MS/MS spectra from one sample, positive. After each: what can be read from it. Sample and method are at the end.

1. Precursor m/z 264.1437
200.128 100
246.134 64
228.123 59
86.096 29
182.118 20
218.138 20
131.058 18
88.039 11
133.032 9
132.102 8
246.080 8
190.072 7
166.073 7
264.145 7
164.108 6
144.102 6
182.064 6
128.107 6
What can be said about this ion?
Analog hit: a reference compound | CC(C)CC(NC(C=O)C(O)C(O)C(O)CO)C(=O)O | [M+H]+ | delta -30.0106 | -CH2O. Ion C11H22NO6+, neutral C11H21NO6. The scaffold is a hypothesis. Elutes at 0.4 min.
Fragment ions: 264.145 precursor; 246.134 C11H20NO5+ loss of H2O; 228.123 C11H18NO4+ loss of 2 H2O; 218.138 C10H20NO4+ loss of CH2O2; 200.128 C10H18NO3+ loss of CH2O2 + H2O; 190.072 C7H12NO5+ loss of C4H10O; 182.118 C10H16NO2+ loss of CH6O4; 164.108 C10H14NO+; 144.102 C7H14NO2+; 132.102 C6H14NO2+; 128.107 C7H14NO+; 88.039 C3H6NO2+; 86.096 C5H12N+

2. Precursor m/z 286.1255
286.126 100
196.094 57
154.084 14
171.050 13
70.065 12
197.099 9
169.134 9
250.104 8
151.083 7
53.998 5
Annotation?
Composition C11H21NNaO6+; not identified further. Likely class: Carboxylic acids and derivatives. Confidence 0.94. Elutes at 0.4 min.
Fragment ions: 286.126 precursor; 196.094 C8H15NNaO3+ loss of C3H6O3; 154.084 C6H13NNaO2+; 70.065 C4H8N+; 53.998 C2NO+

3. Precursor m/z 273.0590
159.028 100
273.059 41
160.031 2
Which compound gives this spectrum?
Composition C10H10N4NaO4+; not identified further. Another ion of the same compound would help confirm this. Confidence 0.94. Elutes at 0.5 min.
Fragment ions: 273.059 precursor; 159.028 C5H4N4NaO+

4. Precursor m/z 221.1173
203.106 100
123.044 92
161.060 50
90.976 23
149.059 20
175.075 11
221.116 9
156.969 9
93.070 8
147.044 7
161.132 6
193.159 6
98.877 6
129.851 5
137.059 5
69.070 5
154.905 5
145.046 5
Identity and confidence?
Composition C13H17O3+; not identified further. Confidence 0.99. Elutes at 3.7 min.
Fragment ions: 221.116 precursor; 203.106 C13H15O2+ loss of H2O; 175.075 C11H11O2+ loss of C2H6O; 161.060 C10H9O2+ loss of C3H8O; 149.059 C9H9O2+ loss of C4H8O; 147.044 C9H7O2+ loss of C4H10O; 137.059 C8H9O2+ loss of C5H8O; 123.044 C7H7O2+ loss of C6H10O; 93.070 C7H9+; 69.070 C5H9+

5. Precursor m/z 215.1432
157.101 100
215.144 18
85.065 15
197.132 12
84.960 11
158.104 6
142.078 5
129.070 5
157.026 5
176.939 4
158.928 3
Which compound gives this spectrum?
Composition C15H19O+; not identified further. Confidence 1.00. Elutes at 4.0 min.
Fragment ions: 215.144 precursor; 197.132 C15H17+ loss of H2O; 157.101 C12H13+ loss of C3H6O; 129.070 C10H9+ loss of C5H10O; 85.065 C5H9O+

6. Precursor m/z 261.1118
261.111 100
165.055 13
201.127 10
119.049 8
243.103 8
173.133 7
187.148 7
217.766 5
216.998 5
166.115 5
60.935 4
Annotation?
Composition C15H17O4+; not identified further. Confidence 0.97. Elutes at 4.2 min.
Fragment ions: 261.111 precursor; 173.133 C13H17+ loss of C2O4; 165.055 C9H9O3+ loss of C6H8O; 119.049 C8H7O+

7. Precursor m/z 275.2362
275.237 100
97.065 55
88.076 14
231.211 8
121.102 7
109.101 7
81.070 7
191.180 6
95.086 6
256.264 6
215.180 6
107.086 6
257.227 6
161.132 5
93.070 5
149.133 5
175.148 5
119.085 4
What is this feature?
Composition C19H31O+; not identified further. Likely class: Steroids and steroid derivatives. Confidence 1.00. Elutes at 5.3 min.
Fragment ions: 275.237 precursor; 257.227 C19H29+ loss of H2O; 231.211 C17H27+ loss of C2H4O; 215.180 C16H23+ loss of C3H8O; 191.180 C14H23+ loss of C5H8O; 175.148 C13H19+; 161.132 C12H17+; 149.133 C11H17+; 121.102 C9H13+; 119.085 C9H11+; 109.101 C8H13+; 107.086 C8H11+; 97.065 C6H9O+; 95.086 C7H11+; 93.070 C7H9+; 81.070 C6H9+
Candidates for C19H30O [M+H]+, with the chance of each: Androstenol, CC12C=CCC1C1CCC3CC(O)CCC3(C)C1CC2: 30%; CC12CCC3C(CCC4CCCCC43C)C1CC(=O)C2: 11%; CC12CCC3C(CCC4CCCCC43C)C1CC=C2O: 8%; CC12CCCC1C1CCC3CCC(=O)CC3(C)C1CC2: 3%; other: 48%

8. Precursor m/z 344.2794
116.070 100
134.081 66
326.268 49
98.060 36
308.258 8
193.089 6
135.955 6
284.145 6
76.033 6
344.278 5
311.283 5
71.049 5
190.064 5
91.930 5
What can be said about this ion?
Composition C19H38NO4+; not identified further. Confidence 1.00. Elutes at 6.2 min.
Fragment ions: 344.278 precursor; 326.268 C19H36NO3+ loss of H2O; 308.258 C19H34NO2+ loss of 2 H2O; 134.081 C5H12NO3+; 116.070 C5H10NO2+; 98.060 C5H8NO+; 71.049 C4H7O+

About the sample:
Organism or sample type: Rattus
Mass spectrometer: Q Exactive
Study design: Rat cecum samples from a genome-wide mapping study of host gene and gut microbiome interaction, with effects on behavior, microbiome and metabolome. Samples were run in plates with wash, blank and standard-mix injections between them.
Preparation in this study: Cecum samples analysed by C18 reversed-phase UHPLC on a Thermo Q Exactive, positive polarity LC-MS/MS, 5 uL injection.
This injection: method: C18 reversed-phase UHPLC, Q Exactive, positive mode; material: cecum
Project: SEED - Rat Cecum
Repository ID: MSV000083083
